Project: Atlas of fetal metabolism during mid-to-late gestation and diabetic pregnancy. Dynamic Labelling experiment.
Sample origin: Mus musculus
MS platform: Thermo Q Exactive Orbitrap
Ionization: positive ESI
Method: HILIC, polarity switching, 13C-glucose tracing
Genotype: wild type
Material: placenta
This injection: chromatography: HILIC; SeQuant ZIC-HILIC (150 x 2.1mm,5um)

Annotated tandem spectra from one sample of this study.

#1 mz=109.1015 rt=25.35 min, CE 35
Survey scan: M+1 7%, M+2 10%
67.0549/100.0 C5H7+ (C3H6 lost)
81.0704/43.5 C6H9+ (C2H4 lost)
109.1015/90.7 precursor
-> Composition C8H13+; not identified further.

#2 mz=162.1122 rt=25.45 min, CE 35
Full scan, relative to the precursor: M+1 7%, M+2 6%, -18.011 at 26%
60.0815/8.1 C3H10N+
65.0465/5.3
73.0944/4.2
103.0394/17.0 C4H7O3+ (C3H9N lost)
162.1123/100.0 precursor
-> Composition C7H16NO3+; not identified further.

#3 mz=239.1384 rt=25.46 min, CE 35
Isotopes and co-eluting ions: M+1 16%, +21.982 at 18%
56.0502/5.1 C3H6N+
91.0547/5.2 C7H7+
148.1120/5.1 C10H14N+ (C2H5NO3 lost)
164.1074/4.9 C10H14NO+ (C2H5NO2 lost)
165.1386/19.6 C10H17N2+ (C2H2O3 lost)
166.1229/6.2 C10H16NO+ (C2H3NO2 lost)
176.1072/4.1 C11H14NO+ (CH5NO2 lost)
193.1335/100.0 C11H17N2O+ (CH2O2 lost)
212.1280/20.7 C11H18NO3+ (HCN lost)
221.1295/6.9 C12H17N2O2+ (H2O lost)
239.1390/19.1 precursor
-> Composition C12H19N2O3+; not identified further. Class: Carboxylic acids and derivatives.
Structure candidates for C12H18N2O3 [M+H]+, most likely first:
  O=C(O)C1C2CNCC(C2)C2CCCC(=O)N21 (0.04)
  2-amino-6-(2-formyl-5-methylpyrrol-1-yl)hexanoic acid, Cc1ccc(C=O)n1CCCCC(N)C(=O)O (in silico) (0.04)
  O=C(O)C1CC2(CN1)CC1(CCCC1)NC2=O (0.03)
  not listed (0.89)

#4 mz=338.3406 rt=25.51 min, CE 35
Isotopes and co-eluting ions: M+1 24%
54.0336/20.8
57.0705/29.7 C4H9+
69.0705/51.5 C5H9+
71.0861/41.1 C5H11+
81.0703/39.2 C6H9+
83.0860/66.1 C6H11+
93.0704/33.5 C7H9+
95.0857/31.4 C7H11+
97.0650/36.8 C6H9O+
97.1017/100.0 C7H13+
109.1023/26.4
121.1019/30.9 C9H13+
256.1141/34.7
315.2082/33.2
-> Level 3: C22H43NO | [M+H]+ | FA 22:1 amide or isomer. The chain is known only by its carbons and double bonds. (fatty acid amide)

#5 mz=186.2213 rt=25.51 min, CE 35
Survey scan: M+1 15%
57.0706/62.0 C4H9+
68.0140/20.4
71.0861/100.0 C5H11+
85.1018/52.8 C6H13+
97.9666/22.2
186.2216/62.0 precursor
-> Composition C12H28N+; not identified further. Class: Organonitrogen compounds.

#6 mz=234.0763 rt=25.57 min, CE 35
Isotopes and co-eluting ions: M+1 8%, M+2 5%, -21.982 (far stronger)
112.0732/15.6 C4H11NNaO+
144.9929/100.0 C3H6NaO3S+ (C4H11NO lost)
186.0197/24.2
208.8118/7.9
234.0778/28.3 precursor
-> Composition C7H17NNaO4S+; not identified further.

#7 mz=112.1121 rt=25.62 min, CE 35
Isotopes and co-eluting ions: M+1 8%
67.0549/6.0 C5H7+ (C2H7N lost)
93.0702/1.8
95.0859/59.4 C7H11+ (NH3 lost)
112.1123/100.0 precursor
-> Composition C7H14N+; not identified further.

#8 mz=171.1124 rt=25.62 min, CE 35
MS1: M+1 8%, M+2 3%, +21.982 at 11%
72.0450/10.5 C3H6NO+ (C5H9NO lost)
83.0860/4.4 C6H11+ (C2H4N2O2 lost)
89.0715/15.6 C3H9N2O+ (C5H6O lost)
97.0649/1.8 C6H9O+ (C2H6N2O lost)
108.0811/2.9 C7H10N+ (CH5NO2 lost)
114.0914/8.1 C6H12NO+ (C2H3NO lost)
125.1074/38.6 C7H13N2+ (CH2O2 lost)
126.0914/10.4 C7H12NO+ (CH3NO lost)
142.0859/9.4 C7H12NO2+ (CH3N lost)
143.1178/1.4
153.1021/3.7 C8H13N2O+ (H2O lost)
154.0865/8.3 C8H12NO2+ (NH3 lost)
171.1127/100.0 precursor
-> Composition C8H15N2O2+; not identified further.
